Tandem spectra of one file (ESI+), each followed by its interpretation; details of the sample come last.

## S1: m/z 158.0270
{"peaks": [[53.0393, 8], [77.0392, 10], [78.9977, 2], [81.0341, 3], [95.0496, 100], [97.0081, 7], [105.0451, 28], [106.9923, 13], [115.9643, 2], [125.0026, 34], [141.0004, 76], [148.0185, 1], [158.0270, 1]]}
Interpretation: Neutral formula C6H7NO2S ([M+H]+); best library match Benzenesulfonamide, SMILES N=S(=O)(O)c1ccccc1. It comes off at 20 s.
Peak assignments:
  53.0393: C4H5+
  77.0392: C6H5+ phenyl
  81.0341: C5H5O+
  95.0496: C6H7O+
  141.0004: C6H5O2S+
  158.0270: precursor

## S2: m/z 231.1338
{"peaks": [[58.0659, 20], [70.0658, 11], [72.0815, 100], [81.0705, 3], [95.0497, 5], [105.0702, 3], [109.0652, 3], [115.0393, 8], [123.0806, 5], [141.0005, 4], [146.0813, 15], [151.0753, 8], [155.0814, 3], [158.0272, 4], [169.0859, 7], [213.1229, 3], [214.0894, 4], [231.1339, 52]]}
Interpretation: Ion formula C10H19N2O4+; adduct and structure open. Estimated probability 0.97. It comes off at 44 s.
Peak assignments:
  58.0659: C3H8N+
  70.0658: C4H8N+
  72.0815: C4H10N+
  95.0497: C6H7O+
  115.0393: C5H7O3+
  123.0806: C8H11O+
  146.0813: C6H12NO3+
  151.0753: C9H11O2+
  169.0859: C9H13O3+
  231.1339: precursor

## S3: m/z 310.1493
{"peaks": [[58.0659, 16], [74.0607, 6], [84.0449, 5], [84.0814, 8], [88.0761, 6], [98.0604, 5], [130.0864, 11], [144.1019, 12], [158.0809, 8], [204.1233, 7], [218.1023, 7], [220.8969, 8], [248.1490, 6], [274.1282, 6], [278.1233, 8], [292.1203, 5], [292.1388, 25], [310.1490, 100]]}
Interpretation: Ion C12H24NO8+, likely [M+H]+ of C12H23NO8; structure open. Estimated probability 0.94. It comes off at 47 s.
Peak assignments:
  58.0659: C3H8N+
  74.0607: C3H8NO+
  84.0449: C4H6NO+
  84.0814: C5H10N+
  88.0761: C4H10NO+
  98.0604: C5H8NO+
  130.0864: C6H12NO2+
  144.1019: C7H14NO2+
  158.0809: C7H12NO3+
  204.1233: C9H18NO4+
  218.1023: C9H16NO5+
  248.1490: C11H22NO5+
  274.1282: C12H20NO6+
  278.1233: C11H20NO7+
  292.1388: C12H22NO7+
  310.1490: precursor

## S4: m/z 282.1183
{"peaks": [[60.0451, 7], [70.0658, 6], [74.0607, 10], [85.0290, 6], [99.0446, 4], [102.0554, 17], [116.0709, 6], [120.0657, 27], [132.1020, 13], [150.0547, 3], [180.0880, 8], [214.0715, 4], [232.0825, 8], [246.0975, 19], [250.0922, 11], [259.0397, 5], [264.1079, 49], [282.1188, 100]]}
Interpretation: Ion C10H20NO8+, likely [M+H]+ of C10H19NO8; structure open. Estimated probability 0.97. It comes off at 48 s.
Peak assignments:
  60.0451: C2H6NO+
  70.0658: C4H8N+
  74.0607: C3H8NO+
  85.0290: C4H5O2+
  99.0446: C5H7O2+
  102.0554: C4H8NO2+
  116.0709: C5H10NO2+
  120.0657: C4H10NO3+
  132.1020: C6H14NO2+
  150.0547: C8H8NO2+
  214.0715: C9H12NO5+
  232.0825: C9H14NO6+
  246.0975: C10H16NO6+
  250.0922: C9H16NO7+
  264.1079: C10H18NO7+
  282.1188: precursor

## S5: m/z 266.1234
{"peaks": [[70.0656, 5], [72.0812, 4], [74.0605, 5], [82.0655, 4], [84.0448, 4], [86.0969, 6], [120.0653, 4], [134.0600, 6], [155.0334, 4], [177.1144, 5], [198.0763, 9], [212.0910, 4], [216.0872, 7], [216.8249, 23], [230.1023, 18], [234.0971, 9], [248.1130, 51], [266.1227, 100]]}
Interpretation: Ion C10H20NO7+, likely [M+H]+ of C10H19NO7; structure open. Estimated probability 0.96. It comes off at 50 s.
Peak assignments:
  70.0656: C4H8N+
  72.0812: C4H10N+
  74.0605: C3H8NO+
  82.0655: C5H8N+
  84.0448: C4H6NO+
  86.0969: C5H12N+
  120.0653: C4H10NO3+
  134.0600: C8H8NO+
  155.0334: C7H7O4+
  198.0763: C9H12NO4+
  216.0872: C9H14NO5+
  230.1023: C10H16NO5+
  234.0971: C9H16NO6+
  248.1130: C10H18NO6+
  266.1227: precursor

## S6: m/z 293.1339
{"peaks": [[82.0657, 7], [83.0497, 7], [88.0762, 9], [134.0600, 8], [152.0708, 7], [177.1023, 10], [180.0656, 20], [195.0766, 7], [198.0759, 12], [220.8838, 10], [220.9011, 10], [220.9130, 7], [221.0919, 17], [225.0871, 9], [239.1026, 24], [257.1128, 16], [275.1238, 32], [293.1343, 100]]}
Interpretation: Ion C11H21N2O7+, likely [M+H]+ of C11H20N2O7; structure open. Estimated probability 0.95. It comes off at 50 s.
Peak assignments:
  82.0657: C5H8N+
  83.0497: C5H7O+
  88.0762: C4H10NO+
  134.0600: C8H8NO+
  152.0708: C8H10NO2+
  177.1023: C10H13N2O+
  180.0656: C9H10NO3+
  195.0766: C9H11N2O3+
  198.0759: C9H12NO4+
  221.0919: C11H13N2O3+
  225.0871: C10H13N2O4+
  239.1026: C11H15N2O4+
  257.1128: C11H17N2O5+
  275.1238: C11H19N2O6+
  293.1343: precursor

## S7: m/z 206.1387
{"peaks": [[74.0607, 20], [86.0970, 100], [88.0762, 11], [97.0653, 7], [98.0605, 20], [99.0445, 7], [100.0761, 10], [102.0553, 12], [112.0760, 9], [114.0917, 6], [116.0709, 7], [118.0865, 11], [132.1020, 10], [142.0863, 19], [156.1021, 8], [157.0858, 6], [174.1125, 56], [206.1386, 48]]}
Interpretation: Ion formula C9H20NO4+; adduct and structure open. Estimated probability 0.99. It comes off at 51 s.
Peak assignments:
  74.0607: C3H8NO+
  86.0970: C5H12N+
  88.0762: C4H10NO+
  97.0653: C6H9O+
  98.0605: C5H8NO+
  99.0445: C5H7O2+
  100.0761: C5H10NO+
  102.0553: C4H8NO2+
  112.0760: C6H10NO+
  114.0917: C6H12NO+
  116.0709: C5H10NO2+
  118.0865: C5H12NO2+
  132.1020: C6H14NO2+
  142.0863: C7H12NO2+
  156.1021: C8H14NO2+
  157.0858: C8H13O3+
  174.1125: C8H16NO3+
  206.1386: precursor

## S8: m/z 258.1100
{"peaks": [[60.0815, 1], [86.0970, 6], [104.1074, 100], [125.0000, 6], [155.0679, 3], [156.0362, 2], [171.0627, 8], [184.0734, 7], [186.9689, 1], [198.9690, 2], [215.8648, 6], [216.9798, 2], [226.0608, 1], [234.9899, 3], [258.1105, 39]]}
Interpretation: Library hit: Glycero-3-phosphocholine; C8H20NO6P; [M+H]+; C[N+](C)(C)CCOP(=O)([O-])OCC(O)CO. Belongs to Lipids and lipid-like molecules > Glycerophospholipids. It comes off at 52 s.
Peak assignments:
  60.0815: C3H10N+
  86.0970: C5H12N+
  104.1074: C5H14NO+
  125.0000: C2H6O4P+
  184.0734: C5H15NO4P+
  258.1105: precursor

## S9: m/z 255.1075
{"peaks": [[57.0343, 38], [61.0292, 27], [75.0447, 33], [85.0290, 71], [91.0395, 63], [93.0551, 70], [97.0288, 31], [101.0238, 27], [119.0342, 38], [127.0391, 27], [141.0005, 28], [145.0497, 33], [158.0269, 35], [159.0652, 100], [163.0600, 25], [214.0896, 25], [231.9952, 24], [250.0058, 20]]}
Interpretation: Ion C9H19O8+, likely [M+H]+ of C9H18O8; structure open. Estimated probability 0.97. It comes off at 53 s.
Peak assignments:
  57.0343: C3H5O+
  61.0292: C2H5O2+
  75.0447: C3H7O2+
  85.0290: C4H5O2+
  91.0395: C3H7O3+
  93.0551: C3H9O3+
  97.0288: C5H5O2+
  101.0238: C4H5O3+
  119.0342: C4H7O4+
  127.0391: C6H7O3+
  145.0497: C6H9O4+
  159.0652: C7H11O4+
  163.0600: C6H11O5+
Structure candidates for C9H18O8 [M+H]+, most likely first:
  14% OCC(O)COC1OC(CO)C(O)C(O)C1O
  13% 2-(alpha-galactosyl)glycerol, OCC(CO)OC1OC(CO)C(O)C(O)C1O
  73% other

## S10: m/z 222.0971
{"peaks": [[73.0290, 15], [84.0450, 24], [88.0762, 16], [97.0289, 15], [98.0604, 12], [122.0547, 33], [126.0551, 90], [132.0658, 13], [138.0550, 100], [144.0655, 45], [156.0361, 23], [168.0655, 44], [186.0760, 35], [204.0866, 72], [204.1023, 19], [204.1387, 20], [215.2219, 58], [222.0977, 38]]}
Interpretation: Ion C8H16NO6+, likely [M+H]+ of C8H15NO6; structure open. Estimated probability 0.95. It comes off at 55 s.
Peak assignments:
  73.0290: C3H5O2+
  84.0450: C4H6NO+
  88.0762: C4H10NO+
  97.0289: C5H5O2+
  98.0604: C5H8NO+
  126.0551: C6H8NO2+
  132.0658: C5H10NO3+
  138.0550: C7H8NO2+
  144.0655: C6H10NO3+
  168.0655: C8H10NO3+
  186.0760: C8H12NO4+
  204.0866: C8H14NO5+
  222.0977: precursor

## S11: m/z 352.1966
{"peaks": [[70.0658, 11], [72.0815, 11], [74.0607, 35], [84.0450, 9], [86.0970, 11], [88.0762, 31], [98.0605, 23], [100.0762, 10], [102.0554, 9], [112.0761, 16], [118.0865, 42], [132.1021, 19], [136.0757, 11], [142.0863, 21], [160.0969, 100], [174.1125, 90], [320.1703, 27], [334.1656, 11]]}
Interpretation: Ion C15H30NO8+, likely [M+H]+ of C15H29NO8; structure open. Likely class: Organooxygen compounds. Estimated probability 0.96. It comes off at 56 s.
Peak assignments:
  70.0658: C4H8N+
  72.0815: C4H10N+
  74.0607: C3H8NO+
  84.0450: C4H6NO+
  86.0970: C5H12N+
  88.0762: C4H10NO+
  98.0605: C5H8NO+
  100.0762: C5H10NO+
  102.0554: C4H8NO2+
  112.0761: C6H10NO+
  118.0865: C5H12NO2+
  132.1021: C6H14NO2+
  136.0757: C8H10NO+
  142.0863: C7H12NO2+
  160.0969: C7H14NO3+
  174.1125: C8H16NO3+
  320.1703: C14H26NO7+

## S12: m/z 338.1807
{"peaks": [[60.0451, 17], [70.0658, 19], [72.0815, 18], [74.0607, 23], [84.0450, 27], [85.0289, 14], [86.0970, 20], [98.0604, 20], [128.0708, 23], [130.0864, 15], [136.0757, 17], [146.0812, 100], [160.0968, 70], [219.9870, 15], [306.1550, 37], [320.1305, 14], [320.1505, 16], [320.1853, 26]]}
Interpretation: Ion C14H28NO8+, likely [M+H]+ of C14H27NO8; structure open. Likely class: Organooxygen compounds. Estimated probability 0.94. It comes off at 56 s.
Peak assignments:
  60.0451: C2H6NO+
  70.0658: C4H8N+
  72.0815: C4H10N+
  74.0607: C3H8NO+
  84.0450: C4H6NO+
  85.0289: C4H5O2+
  86.0970: C5H12N+
  98.0604: C5H8NO+
  128.0708: C6H10NO2+
  130.0864: C6H12NO2+
  136.0757: C8H10NO+
  146.0812: C6H12NO3+
  160.0968: C7H14NO3+
  306.1550: C13H24NO7+

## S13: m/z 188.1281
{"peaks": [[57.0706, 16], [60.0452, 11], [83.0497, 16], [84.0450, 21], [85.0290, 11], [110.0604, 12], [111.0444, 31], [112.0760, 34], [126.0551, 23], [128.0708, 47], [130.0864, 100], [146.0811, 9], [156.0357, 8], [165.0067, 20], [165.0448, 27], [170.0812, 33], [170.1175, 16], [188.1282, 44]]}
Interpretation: Ion C9H18NO3+, likely [M+H]+ of C9H17NO3; structure open. Estimated probability 0.79. It comes off at 57 s.
Peak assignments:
  57.0706: C4H9+
  60.0452: C2H6NO+
  83.0497: C5H7O+
  84.0450: C4H6NO+
  85.0290: C4H5O2+
  110.0604: C6H8NO+
  111.0444: C6H7O2+
  112.0760: C6H10NO+
  126.0551: C6H8NO2+
  128.0708: C6H10NO2+
  130.0864: C6H12NO2+
  146.0811: C6H12NO3+
  170.1175: C9H16NO2+
  188.1282: precursor
Structure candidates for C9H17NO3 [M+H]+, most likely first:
  35% CC(=O)CC(C)NCCCC(=O)O
  11% CC(=O)CC(C)NC(C)(C)C(=O)O
  54% other

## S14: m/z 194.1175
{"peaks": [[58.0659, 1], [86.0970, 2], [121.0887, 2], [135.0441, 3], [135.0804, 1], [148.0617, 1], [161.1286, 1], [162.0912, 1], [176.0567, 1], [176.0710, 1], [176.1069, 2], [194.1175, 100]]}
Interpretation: Ion C11H16NO2+, likely [M+H]+ of C11H15NO2; structure open. Estimated probability 0.81. It comes off at 72 s.
Peak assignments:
  58.0659: C3H8N+
  86.0970: C5H12N+
  121.0887: C8H11N+•
  135.0441: C8H7O2+
  135.0804: C9H11O+
  162.0912: C10H12NO+
  176.1069: C11H14NO+
  194.1175: precursor

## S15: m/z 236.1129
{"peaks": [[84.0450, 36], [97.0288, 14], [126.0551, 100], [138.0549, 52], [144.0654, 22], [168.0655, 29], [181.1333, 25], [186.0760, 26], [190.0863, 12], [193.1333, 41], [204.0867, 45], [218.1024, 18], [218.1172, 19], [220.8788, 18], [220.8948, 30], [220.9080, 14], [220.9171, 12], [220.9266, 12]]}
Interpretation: Ion C9H18NO6+, likely [M+H]+ of C9H17NO6; structure open. Likely class: Organooxygen compounds. Estimated probability 0.97. It comes off at 74 s.
Peak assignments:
  84.0450: C4H6NO+
  97.0288: C5H5O2+
  126.0551: C6H8NO2+
  138.0549: C7H8NO2+
  144.0654: C6H10NO3+
  168.0655: C8H10NO3+
  186.0760: C8H12NO4+
  204.0867: C8H14NO5+
  218.1024: C9H16NO5+

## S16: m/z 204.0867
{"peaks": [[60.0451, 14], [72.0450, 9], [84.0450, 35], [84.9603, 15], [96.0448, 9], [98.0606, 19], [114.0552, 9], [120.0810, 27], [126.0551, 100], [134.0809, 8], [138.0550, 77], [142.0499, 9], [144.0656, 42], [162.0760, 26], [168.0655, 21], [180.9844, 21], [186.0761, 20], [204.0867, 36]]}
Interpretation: Ion formula C8H14NO5+; adduct and structure open. Estimated probability 1.00. It comes off at 74 s.
Peak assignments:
  60.0451: C2H6NO+
  72.0450: C3H6NO+
  84.0450: C4H6NO+
  96.0448: C5H6NO+
  98.0606: C5H8NO+
  114.0552: C5H8NO2+
  126.0551: C6H8NO2+
  134.0809: C5H12NO3+
  138.0550: C7H8NO2+
  142.0499: C6H8NO3+
  144.0656: C6H10NO3+
  162.0760: C6H12NO4+
  168.0655: C8H10NO3+
  186.0761: C8H12NO4+
  204.0867: precursor

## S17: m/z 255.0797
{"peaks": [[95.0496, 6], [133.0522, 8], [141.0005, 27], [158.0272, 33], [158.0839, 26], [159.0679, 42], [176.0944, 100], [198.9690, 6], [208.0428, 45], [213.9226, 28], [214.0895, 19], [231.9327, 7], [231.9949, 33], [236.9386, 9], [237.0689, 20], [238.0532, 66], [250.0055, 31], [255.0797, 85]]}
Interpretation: Ion formula probably C11H15N2O3S+. Estimated probability 0.79. It comes off at 75 s.
Peak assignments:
  95.0496: C6H7O+
  141.0005: C6H5O2S+
  158.0272: C6H8NO2S+
  158.0839: C10H10N2+•
  159.0679: C10H9NO+•
  176.0944: C10H12N2O+•
  208.0428: C10H10NO2S+
  237.0689: C11H13N2O2S+
  238.0532: C11H12NO3S+
  255.0797: precursor

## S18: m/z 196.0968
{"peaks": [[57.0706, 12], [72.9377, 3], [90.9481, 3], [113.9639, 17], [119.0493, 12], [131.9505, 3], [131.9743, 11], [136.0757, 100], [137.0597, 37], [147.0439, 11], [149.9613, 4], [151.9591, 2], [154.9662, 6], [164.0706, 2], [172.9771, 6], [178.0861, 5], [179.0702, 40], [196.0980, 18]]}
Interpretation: [M+H]+ of C10H13NO3. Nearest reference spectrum Tyrosine methyl ester, COC(=O)C(N)Cc1ccc(O)cc1; the fit is partial, so an isomer is as likely. Compound class: Carboxylic acids and derivatives. It comes off at 75 s.
Peak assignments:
  119.0493: C8H7O+
  136.0757: C8H10NO+
  137.0597: C8H9O2+
  147.0439: C9H7O2+
  179.0702: C10H11O3+
  196.0980: precursor

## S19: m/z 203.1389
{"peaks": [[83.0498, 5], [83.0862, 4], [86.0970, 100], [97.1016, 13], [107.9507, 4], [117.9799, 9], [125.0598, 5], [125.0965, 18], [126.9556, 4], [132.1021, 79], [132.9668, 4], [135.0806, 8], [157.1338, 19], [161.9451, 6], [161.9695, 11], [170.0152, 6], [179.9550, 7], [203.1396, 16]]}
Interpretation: Ion C9H19N2O3+, likely [M+H]+ of C9H18N2O3; structure open. Likely class: Carboxylic acids and derivatives. Estimated probability 0.90. It comes off at 79 s.
Peak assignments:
  83.0498: C5H7O+
  83.0862: C6H11+
  86.0970: C5H12N+
  97.1016: C7H13+
  125.0598: C7H9O2+
  125.0965: C8H13O+
  132.1021: C6H14NO2+
  157.1338: C8H17N2O+
  203.1396: precursor
Structure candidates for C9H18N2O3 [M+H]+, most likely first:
  25% Ala-Leu, CC(C)CC(NC(=O)C(C)N)C(=O)O
  20% Ala-Ile, CCC(C)C(NC(=O)C(C)N)C(=O)O
  55% other

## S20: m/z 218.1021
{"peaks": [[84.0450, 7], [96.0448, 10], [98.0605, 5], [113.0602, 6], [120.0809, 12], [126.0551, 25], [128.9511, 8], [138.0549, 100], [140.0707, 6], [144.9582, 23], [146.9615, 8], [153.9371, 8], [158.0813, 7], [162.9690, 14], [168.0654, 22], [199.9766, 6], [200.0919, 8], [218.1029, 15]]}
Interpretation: Ion formula C9H16NO5+; adduct and structure open. Likely class: Organooxygen compounds. Estimated probability 1.00. It comes off at 79 s.
Peak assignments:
  84.0450: C4H6NO+
  96.0448: C5H6NO+
  98.0605: C5H8NO+
  113.0602: C6H9O2+
  120.0809: C8H10N+
  126.0551: C6H8NO2+
  138.0549: C7H8NO2+
  140.0707: C7H10NO2+
  158.0813: C7H12NO3+
  168.0654: C8H10NO3+
  200.0919: C9H14NO4+
  218.1029: precursor

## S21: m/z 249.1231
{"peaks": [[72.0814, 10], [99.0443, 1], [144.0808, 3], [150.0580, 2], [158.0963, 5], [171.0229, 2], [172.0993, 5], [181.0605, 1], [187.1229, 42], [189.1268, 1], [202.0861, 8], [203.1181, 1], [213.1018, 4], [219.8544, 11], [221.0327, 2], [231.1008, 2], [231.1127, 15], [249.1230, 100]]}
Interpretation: Ion formula C13H17N2O3+; adduct and structure open. Estimated probability 1.00. It comes off at 80 s.
Peak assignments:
  72.0814: C4H10N+
  144.0808: C10H10N+
  158.0963: C11H12N+
  172.0993: C11H12N2+•
  187.1229: C12H15N2+
  202.0861: C12H12NO2+
  213.1018: C13H13N2O+
  231.1127: C13H15N2O2+
  249.1230: precursor

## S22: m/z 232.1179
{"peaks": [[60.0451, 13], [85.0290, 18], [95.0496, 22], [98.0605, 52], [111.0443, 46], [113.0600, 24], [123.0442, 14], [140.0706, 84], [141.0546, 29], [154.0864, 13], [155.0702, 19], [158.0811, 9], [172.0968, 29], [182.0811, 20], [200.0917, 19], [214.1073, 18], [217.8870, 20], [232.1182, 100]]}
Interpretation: Ion formula C10H18NO5+; adduct and structure open. Estimated probability 1.00. It comes off at 81 s.
Peak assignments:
  60.0451: C2H6NO+
  85.0290: C4H5O2+
  95.0496: C6H7O+
  98.0605: C5H8NO+
  111.0443: C6H7O2+
  113.0600: C6H9O2+
  123.0442: C7H7O2+
  140.0706: C7H10NO2+
  141.0546: C7H9O3+
  154.0864: C8H12NO2+
  155.0702: C8H11O3+
  158.0811: C7H12NO3+
  172.0968: C8H14NO3+
  182.0811: C9H12NO3+
  200.0917: C9H14NO4+
  214.1073: C10H16NO4+
  232.1182: precursor

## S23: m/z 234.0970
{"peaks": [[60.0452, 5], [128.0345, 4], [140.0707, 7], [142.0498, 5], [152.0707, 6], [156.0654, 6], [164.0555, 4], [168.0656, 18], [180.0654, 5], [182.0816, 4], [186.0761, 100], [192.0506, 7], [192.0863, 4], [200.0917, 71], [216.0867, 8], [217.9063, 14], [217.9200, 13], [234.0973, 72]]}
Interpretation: Ion C9H16NO6+, likely [M+H]+ of C9H15NO6; structure open. Estimated probability 0.72. It comes off at 88 s.
Peak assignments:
  60.0452: C2H6NO+
  140.0707: C7H10NO2+
  142.0498: C6H8NO3+
  152.0707: C8H10NO2+
  156.0654: C7H10NO3+
  168.0656: C8H10NO3+
  180.0654: C9H10NO3+
  186.0761: C8H12NO4+
  192.0506: C6H10NO6+
  216.0867: C9H14NO5+
  234.0973: precursor

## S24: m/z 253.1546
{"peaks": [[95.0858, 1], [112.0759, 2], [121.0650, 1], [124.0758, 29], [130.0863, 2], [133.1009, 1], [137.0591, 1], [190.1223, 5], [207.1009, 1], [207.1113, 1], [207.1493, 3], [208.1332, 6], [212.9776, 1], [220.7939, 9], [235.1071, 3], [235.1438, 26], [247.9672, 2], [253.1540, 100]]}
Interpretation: Ion formula C13H21N2O3+; adduct and structure open. Estimated probability 0.94. It comes off at 95 s.
Peak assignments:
  112.0759: C6H10NO+
  124.0758: C7H10NO+
  130.0863: C6H12NO2+
  137.0591: C8H9O2+
  190.1223: C12H16NO+
  207.1009: C12H15O3+
  207.1493: C12H19N2O+
  208.1332: C12H18NO2+
  235.1438: C13H19N2O2+
  253.1540: precursor

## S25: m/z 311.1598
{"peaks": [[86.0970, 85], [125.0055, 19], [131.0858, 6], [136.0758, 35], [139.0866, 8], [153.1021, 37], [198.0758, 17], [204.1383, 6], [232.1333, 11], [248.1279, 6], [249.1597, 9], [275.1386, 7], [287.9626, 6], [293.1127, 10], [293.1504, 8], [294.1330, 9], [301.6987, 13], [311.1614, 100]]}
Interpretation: Ion C15H23N2O5+, likely [M+H]+ of C15H22N2O5; structure open. Likely class: Carboxylic acids and derivatives. Estimated probability 0.84. It comes off at 97 s.
Peak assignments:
  86.0970: C5H12N+
  131.0858: C10H11+
  136.0758: C8H10NO+
  139.0866: C7H11N2O+
  153.1021: C8H13N2O+
  198.0758: C9H12NO4+
  204.1383: C13H18NO+
  232.1333: C14H18NO2+
  248.1279: C14H18NO3+
  249.1597: C14H21N2O2+
  275.1386: C15H19N2O3+
  293.1504: C15H21N2O4+
  294.1330: C15H20NO5+
  311.1614: precursor
Structure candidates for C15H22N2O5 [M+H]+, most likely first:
  10% CC(C)CC(N)C(=O)NC(Cc1ccc(O)c(O)c1)C(=O)O
  5% CCC(C)C(N)C(=O)NC(Cc1ccc(O)c(O)c1)C(=O)O (in silico)
  85% other

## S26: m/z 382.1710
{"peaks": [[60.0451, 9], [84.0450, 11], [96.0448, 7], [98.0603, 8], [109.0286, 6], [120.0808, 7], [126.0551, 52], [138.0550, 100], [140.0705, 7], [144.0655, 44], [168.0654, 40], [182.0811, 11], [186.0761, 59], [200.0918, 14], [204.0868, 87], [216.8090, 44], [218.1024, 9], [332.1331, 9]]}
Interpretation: Ion C15H28NO10+, likely [M+H]+ of C15H27NO10; structure open. Likely class: Organooxygen compounds. Estimated probability 0.96. It comes off at 100 s.
Peak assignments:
  60.0451: C2H6NO+
  84.0450: C4H6NO+
  96.0448: C5H6NO+
  98.0603: C5H8NO+
  109.0286: C6H5O2+
  120.0808: C8H10N+
  126.0551: C6H8NO2+
  138.0550: C7H8NO2+
  140.0705: C7H10NO2+
  144.0655: C6H10NO3+
  168.0654: C8H10NO3+
  182.0811: C9H12NO3+
  186.0761: C8H12NO4+
  200.0918: C9H14NO4+
  204.0868: C8H14NO5+
  218.1024: C9H16NO5+

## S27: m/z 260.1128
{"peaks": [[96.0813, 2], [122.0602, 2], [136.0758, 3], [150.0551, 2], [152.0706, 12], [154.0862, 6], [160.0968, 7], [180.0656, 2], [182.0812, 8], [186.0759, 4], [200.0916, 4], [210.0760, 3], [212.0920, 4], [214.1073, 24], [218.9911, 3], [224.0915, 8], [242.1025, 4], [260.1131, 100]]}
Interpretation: Ion C11H18NO6+, likely [M+H]+ of C11H17NO6; structure open. Likely class: Carboxylic acids and derivatives. Estimated probability 0.96. It comes off at 101 s.
Peak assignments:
  96.0813: C6H10N+
  122.0602: C7H8NO+
  136.0758: C8H10NO+
  150.0551: C8H8NO2+
  152.0706: C8H10NO2+
  154.0862: C8H12NO2+
  160.0968: C7H14NO3+
  180.0656: C9H10NO3+
  182.0812: C9H12NO3+
  186.0759: C8H12NO4+
  200.0916: C9H14NO4+
  210.0760: C10H12NO4+
  212.0920: C10H14NO4+
  214.1073: C10H16NO4+
  224.0915: C11H14NO4+
  242.1025: C11H16NO5+
  260.1131: precursor

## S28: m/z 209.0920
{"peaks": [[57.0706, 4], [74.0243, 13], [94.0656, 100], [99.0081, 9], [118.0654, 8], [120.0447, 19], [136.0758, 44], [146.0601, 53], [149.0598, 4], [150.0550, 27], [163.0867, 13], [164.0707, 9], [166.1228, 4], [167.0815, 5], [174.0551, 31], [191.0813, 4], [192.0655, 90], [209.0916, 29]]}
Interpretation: Level 2: Kynurenine | C10H12N2O3 | [M+H]+ | Nc1ccccc1C(=O)CC(N)C(=O)O. (Organic oxygen compounds > Organooxygen compounds). It comes off at 103 s.
Peak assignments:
  74.0243: C2H4NO2+
  94.0656: C6H8N+
  99.0081: C4H3O3+
  118.0654: C8H8N+
  120.0447: C7H6NO+
  136.0758: C8H10NO+
  146.0601: C9H8NO+
  150.0550: C8H8NO2+
  163.0867: C9H11N2O+
  164.0707: C9H10NO2+
  174.0551: C10H8NO2+
  192.0655: C10H10NO3+
  209.0916: precursor

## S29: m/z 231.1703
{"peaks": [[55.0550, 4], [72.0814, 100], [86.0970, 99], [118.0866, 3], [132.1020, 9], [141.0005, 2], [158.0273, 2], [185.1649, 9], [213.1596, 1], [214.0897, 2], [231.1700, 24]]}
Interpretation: [M+H]+, C11H22N2O3, CCC(C)C(NC(=O)C(N)C(C)C)C(=O)O, ValylIsoleucine [level 2] The isomer Leucylvaline (CC(C)CC(N)C(=O)NC(C(=O)O)C(C)C) fits about as well. (Carboxylic acids and derivatives). It comes off at 104 s.
Peak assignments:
  55.0550: C4H7+
  72.0814: C4H10N+
  86.0970: C5H12N+
  132.1020: C6H14NO2+
  185.1649: C10H21N2O+
  231.1700: precursor

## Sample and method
Species named by the depositors: Synechococcus and Environmental
Mass spectrometer: Q-Exactive HF
Preparation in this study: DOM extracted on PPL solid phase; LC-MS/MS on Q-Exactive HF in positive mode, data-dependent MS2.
This injection: method: Q-Exactive HF, positive mode, MS2
Project: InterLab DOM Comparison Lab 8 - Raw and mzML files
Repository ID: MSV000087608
